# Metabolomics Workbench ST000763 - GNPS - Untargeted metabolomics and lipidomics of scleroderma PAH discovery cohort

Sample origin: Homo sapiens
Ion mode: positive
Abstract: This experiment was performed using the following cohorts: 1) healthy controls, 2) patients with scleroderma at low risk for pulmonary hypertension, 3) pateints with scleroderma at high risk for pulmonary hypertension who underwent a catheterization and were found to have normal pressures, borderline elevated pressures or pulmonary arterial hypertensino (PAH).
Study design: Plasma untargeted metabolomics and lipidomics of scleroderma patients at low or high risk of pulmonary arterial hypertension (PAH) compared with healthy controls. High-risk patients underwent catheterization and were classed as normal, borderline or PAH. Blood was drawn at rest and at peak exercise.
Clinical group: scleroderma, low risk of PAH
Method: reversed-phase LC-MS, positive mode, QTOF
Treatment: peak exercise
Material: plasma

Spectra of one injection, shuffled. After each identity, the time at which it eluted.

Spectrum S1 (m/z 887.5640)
strong (>30%): 627.5341 [C41H71O4+]
medium (5-30%): 887.5570 [C47H84O13P+ (precursor)] 341.3055 [C21H41O3+]
-> Likely formula C47H83O13P ([M+H]+, ion C47H84O13P+). Class: Glycerophospholipids. Confidence 0.94. Retention 6.0 min.

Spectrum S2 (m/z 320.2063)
strong (>30%): 285.1698 [C15H25O5+ loss of H2O + NH3]
medium (5-30%): 303.1823 [C15H27O6+ loss of NH3] 203.0934 121.0144 [C3H5O5+]
weak (<5%): 302.1967 137.0070 118.9970
-> Level 4: C15H30NO6+. Retention 1.7 min.

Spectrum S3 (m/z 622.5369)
strong (>30%): 622.5390 [C38H72NO5+ (precursor)] 587.4993 313.2744 [C19H37O3+]
medium (5-30%): 605.5145 [C38H69O5+ loss of NH3] 604.5999 349.2751 [C22H37O3+] 337.2744 [C21H37O3+] 325.2753 [C20H37O3+] 275.2359 [C19H31O+] 264.2726
weak (<5%): 339.2857 327.2903 [C20H39O3+] 257.2301 177.1664
-> Level 3: DG 35:3 | C38H68O5 | [M+NH4]+. Only the total of carbons and double bonds is known. Retention 7.4 min.

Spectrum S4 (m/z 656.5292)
strong (>30%): 639.4940 621.4897 [C41H65O4+ loss of H2O + NH3] 621.4166 591.3732 361.2755 [C23H37O3+] 337.2726 [C21H37O3+] 335.2587 [C21H35O3+] 311.2580 [C19H35O3+] 309.0474
medium (5-30%): 639.4390 359.2570 [C23H35O3+] 337.0793 285.2205 [C20H29O+] 281.0187
-> Likely formula C41H66O5 ([M+NH4]+, ion C41H70NO5+). Class: Glycerolipids. Confidence 0.92. Retention 6.9 min.

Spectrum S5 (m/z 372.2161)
strong (>30%): 159.1169 [C12H15+]
medium (5-30%): 372.2173 [C22H30NO4+ (precursor)] 355.1909 [C22H27O4+ loss of NH3] 355.1066 309.1833 205.1225 [C13H17O2+] 144.0934 133.0647 [C9H9O+]
weak (<5%): 323.2593 158.1061 157.1033 131.0874 119.0851
-> Likely formula C22H26O4 ([M+NH4]+, ion C22H30NO4+). Confidence 0.94. Retention 1.5 min.

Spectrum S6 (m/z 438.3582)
strong (>30%): 438.3556 [C26H48NO4+ (precursor)] 421.3330 [C26H45O4+ loss of NH3] 403.3225 [C26H43O3+ loss of H2O + NH3] 385.3086 [C26H41O2+ loss of 2 H2O + NH3] 375.3277 [C25H43O2+ loss of CH5NO2] 239.1471
medium (5-30%): 367.2995 [C26H39O+ loss of H9NO3] 361.3094 [C24H41O2+ loss of C2H7NO2] 359.2912 343.2913 339.2945 [C24H37N+•] 319.2272 151.1077 100.1111
-> The ion is C26H48NO4+. Confidence 0.96. Retention 1.5 min.
Possible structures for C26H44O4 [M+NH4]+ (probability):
  Obeticholic acid, CCC1C(O)C2C3CCC(C(C)CCC(=O)O)C3(C)CCC2C2(C)CCC(O)CC12: 0.15
  something else: 0.85

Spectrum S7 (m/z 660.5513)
strong (>30%): 660.5554 [C41H74NO5+ (precursor)] 337.2748 [C21H37O3+]
medium (5-30%): 643.5253 625.5160 363.2899 [C23H39O3+] 339.2856 289.2513 [C20H33O+]
weak (<5%): 658.4456 315.2758 287.2367 [C20H31O+] 271.2410 [C20H31+] 263.2456 189.1627 177.1723
-> DG 18:2_20:3, C41H70O5, [M+NH4]+; diacylglycerol by its class-specific fragments. Chain lengths come from the fragments; sn-positions and double-bond positions are open. Retention 7.3 min.
